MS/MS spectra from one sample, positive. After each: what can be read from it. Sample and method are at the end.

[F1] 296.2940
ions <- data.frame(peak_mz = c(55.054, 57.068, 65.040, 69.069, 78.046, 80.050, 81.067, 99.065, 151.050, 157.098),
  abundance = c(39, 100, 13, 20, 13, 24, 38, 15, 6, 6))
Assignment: Composition C19H38NO+; not identified further. Eluted at 147 s.
Fragment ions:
  55.054 = C4H7+
  57.068 = C4H9+
  65.040 = C5H5+
  69.069 = C5H9+
  80.050 = C5H6N+

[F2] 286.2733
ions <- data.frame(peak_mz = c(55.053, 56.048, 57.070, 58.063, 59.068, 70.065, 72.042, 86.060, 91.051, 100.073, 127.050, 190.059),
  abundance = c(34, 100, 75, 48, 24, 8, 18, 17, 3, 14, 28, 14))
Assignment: Composition C17H36NO2+; not identified further. Eluted at 131 s.
Fragment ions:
  55.053 = C4H7+
  56.048 = C3H6N+
  57.070 = C4H9+
  70.065 = C4H8N+
  86.060 = C4H8NO+

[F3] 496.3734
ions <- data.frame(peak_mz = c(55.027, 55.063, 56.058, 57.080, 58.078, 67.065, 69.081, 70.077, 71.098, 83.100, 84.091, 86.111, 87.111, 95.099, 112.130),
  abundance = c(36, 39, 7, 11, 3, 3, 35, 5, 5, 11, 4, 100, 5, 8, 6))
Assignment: Unknown. Eluted at 152 s.

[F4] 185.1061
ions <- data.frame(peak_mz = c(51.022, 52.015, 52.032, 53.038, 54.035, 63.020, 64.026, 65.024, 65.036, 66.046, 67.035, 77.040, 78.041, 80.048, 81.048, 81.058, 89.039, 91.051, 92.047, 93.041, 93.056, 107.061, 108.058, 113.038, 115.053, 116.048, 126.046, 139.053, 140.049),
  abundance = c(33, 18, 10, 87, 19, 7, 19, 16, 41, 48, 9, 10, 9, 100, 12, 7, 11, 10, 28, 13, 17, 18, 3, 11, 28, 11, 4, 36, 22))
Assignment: C12H13N2+; most likely C12H12N2 as [M+H]+. No structure assigned. Eluted at 114 s.
Fragment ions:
  51.022 = C4H3+
  53.038 = C4H5+
  80.048 = C5H6N+
  89.039 = C7H5+ loss of C5H8N2
  107.061 = C6H7N2+ loss of C6H6
  113.038 = C9H5+ loss of C3H8N2
  115.053 = C9H7+ loss of C3H6N2
  116.048 = C8H6N+ loss of C4H7N
  139.053 = C11H7+ loss of CH6N2
  140.049 = C10H6N+ loss of C2H7N

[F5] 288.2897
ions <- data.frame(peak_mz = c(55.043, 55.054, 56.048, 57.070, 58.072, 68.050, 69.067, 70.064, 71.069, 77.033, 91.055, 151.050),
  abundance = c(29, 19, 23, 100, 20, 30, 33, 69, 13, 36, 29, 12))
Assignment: Composition C17H38NO2+; not identified further. Likely class: Fatty Acyls. Eluted at 127 s.
Fragment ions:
  55.054 = C4H7+
  57.070 = C4H9+

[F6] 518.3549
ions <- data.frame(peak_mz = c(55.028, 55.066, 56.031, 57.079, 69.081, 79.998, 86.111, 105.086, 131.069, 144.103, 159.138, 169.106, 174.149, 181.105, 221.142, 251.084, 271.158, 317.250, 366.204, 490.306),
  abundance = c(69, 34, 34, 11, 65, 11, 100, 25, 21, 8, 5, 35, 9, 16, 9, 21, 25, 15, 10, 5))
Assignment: No annotation. Eluted at 153 s.

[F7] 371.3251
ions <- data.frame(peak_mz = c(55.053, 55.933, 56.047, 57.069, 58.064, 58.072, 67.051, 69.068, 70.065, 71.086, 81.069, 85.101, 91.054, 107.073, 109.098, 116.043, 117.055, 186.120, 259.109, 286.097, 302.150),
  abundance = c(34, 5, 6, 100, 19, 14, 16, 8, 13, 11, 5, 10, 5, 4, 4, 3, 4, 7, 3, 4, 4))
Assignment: Composition C21H43N2O3+; not identified further. Eluted at 138 s.
Fragment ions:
  55.053 = C4H7+
  57.069 = C4H9+
  58.064 = C3H8N+
  69.068 = C5H9+
  70.065 = C4H8N+
  71.086 = C5H11+
  81.069 = C6H9+
  85.101 = C6H13+
  91.054 = C7H7+

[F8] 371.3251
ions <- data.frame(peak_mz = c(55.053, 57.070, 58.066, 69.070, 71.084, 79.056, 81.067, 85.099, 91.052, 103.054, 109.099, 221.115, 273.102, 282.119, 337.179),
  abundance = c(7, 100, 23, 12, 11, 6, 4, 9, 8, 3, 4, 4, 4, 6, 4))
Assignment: Composition C21H43N2O3+; not identified further. Eluted at 139 s.
Fragment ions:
  55.053 = C4H7+
  57.070 = C4H9+
  58.066 = C3H8N+
  69.070 = C5H9+
  79.056 = C6H7+
  85.099 = C6H13+

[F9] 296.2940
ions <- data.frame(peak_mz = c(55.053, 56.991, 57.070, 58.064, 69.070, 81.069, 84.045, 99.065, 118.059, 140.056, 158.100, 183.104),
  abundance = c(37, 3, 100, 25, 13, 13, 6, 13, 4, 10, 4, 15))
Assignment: Composition C19H38NO+; not identified further. Eluted at 146 s.
Fragment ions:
  55.053 = C4H7+
  57.070 = C4H9+
  58.064 = C3H8N+
  69.070 = C5H9+
  81.069 = C6H9+
  84.045 = C4H6NO+

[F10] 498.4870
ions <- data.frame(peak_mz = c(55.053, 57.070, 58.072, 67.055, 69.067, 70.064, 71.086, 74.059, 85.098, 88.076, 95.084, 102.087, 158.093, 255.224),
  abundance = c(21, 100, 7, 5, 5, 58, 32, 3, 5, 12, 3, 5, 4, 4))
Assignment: Composition C31H64NO3+; not identified further. Eluted at 156 s.
Fragment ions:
  55.053 = C4H7+
  57.070 = C4H9+
  67.055 = C5H7+
  71.086 = C5H11+

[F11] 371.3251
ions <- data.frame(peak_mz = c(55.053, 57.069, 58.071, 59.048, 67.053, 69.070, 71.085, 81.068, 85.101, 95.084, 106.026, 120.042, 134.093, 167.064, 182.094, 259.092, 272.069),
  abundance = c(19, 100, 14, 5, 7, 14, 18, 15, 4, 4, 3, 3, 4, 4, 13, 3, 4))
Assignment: Composition C21H43N2O3+; not identified further. Eluted at 139 s.
Fragment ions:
  55.053 = C4H7+
  57.069 = C4H9+
  59.048 = C3H7O+
  67.053 = C5H7+
  69.070 = C5H9+
  71.085 = C5H11+
  81.068 = C6H9+
  85.101 = C6H13+

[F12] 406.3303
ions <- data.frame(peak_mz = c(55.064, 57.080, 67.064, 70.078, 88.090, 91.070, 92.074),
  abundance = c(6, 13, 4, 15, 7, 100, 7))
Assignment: Unknown. Eluted at 154 s.

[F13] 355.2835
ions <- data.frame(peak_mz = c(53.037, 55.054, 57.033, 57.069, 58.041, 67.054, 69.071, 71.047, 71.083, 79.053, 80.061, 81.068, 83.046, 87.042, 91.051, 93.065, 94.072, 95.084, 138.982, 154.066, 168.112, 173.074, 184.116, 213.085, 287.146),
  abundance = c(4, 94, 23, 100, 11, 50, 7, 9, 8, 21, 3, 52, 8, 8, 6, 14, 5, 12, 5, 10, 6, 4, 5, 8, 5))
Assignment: Composition C21H39O4+; not identified further. Eluted at 150 s.
Fragment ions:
  55.054 = C4H7+
  57.033 = C3H5O+
  57.069 = C4H9+
  67.054 = C5H7+
  69.071 = C5H9+
  79.053 = C6H7+
  81.068 = C6H9+
  95.084 = C7H11+

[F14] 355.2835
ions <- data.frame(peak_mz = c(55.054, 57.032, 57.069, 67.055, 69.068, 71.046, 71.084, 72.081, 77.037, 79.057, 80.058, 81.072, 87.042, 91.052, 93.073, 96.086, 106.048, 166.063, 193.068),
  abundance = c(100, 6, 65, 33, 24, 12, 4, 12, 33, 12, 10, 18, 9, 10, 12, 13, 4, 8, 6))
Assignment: Composition C21H39O4+; not identified further. Eluted at 151 s.
Fragment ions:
  55.054 = C4H7+
  57.032 = C3H5O+
  57.069 = C4H9+
  67.055 = C5H7+
  77.037 = C6H5+
  91.052 = C7H7+

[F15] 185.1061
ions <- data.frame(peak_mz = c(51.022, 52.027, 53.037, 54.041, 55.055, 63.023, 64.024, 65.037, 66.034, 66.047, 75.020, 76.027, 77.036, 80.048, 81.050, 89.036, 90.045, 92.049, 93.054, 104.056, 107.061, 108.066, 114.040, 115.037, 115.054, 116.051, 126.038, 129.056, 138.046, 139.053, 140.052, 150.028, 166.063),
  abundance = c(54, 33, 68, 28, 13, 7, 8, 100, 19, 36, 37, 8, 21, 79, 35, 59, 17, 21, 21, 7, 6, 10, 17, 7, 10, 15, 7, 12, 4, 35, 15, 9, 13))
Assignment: C12H13N2+; most likely C12H12N2 as [M+H]+. No structure assigned. Eluted at 115 s.
Fragment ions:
  51.022 = C4H3+
  53.037 = C4H5+
  55.055 = C4H7+
  63.023 = C5H3+
  65.037 = C5H5+
  66.034 = C4H4N+
  80.048 = C5H6N+
  92.049 = C6H6N+ loss of C6H7N
  107.061 = C6H7N2+ loss of C6H6
  115.054 = C9H7+ loss of C3H6N2
  139.053 = C11H7+ loss of CH6N2
Chance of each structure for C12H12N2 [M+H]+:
  N-Phenyl-1,4-benzenediamine, Nc1ccc(Nc2ccccc2)cc1 (20%)
  2-N-phenylbenzene-1,2-diamine, Nc1ccccc1Nc1ccccc1 (4%)
  something else (76%)

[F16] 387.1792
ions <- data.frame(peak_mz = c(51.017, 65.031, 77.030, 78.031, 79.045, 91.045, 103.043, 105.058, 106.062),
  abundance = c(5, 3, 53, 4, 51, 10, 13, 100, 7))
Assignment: Unassigned. Eluted at 121 s.

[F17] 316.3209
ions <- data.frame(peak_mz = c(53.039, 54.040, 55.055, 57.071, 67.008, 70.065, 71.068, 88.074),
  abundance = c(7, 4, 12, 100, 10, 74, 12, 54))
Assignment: Composition C19H42NO2+; not identified further. Likely class: Fatty Acyls. Eluted at 144 s.
Fragment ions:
  53.039 = C4H5+
  55.055 = C4H7+
  57.071 = C4H9+

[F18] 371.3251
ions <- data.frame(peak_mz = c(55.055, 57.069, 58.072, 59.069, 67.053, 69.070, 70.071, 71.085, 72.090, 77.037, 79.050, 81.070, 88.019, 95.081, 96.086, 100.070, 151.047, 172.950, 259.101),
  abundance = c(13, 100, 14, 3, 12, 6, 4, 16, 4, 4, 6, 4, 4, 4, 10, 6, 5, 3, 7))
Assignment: Composition C21H43N2O3+; not identified further. Eluted at 139 s.
Fragment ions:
  55.055 = C4H7+
  57.069 = C4H9+
  67.053 = C5H7+
  69.070 = C5H9+
  71.085 = C5H11+
  77.037 = C6H5+

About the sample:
Source: Antarctic bacteria
Acquired on: Agilent QTOF
Medium: IMA
Treatment: lipopolysaccharide (LPS)
Dataset: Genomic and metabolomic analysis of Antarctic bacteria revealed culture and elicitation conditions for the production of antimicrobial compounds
Keywords: Metabolome, Antarctic, Bacteria
Accession: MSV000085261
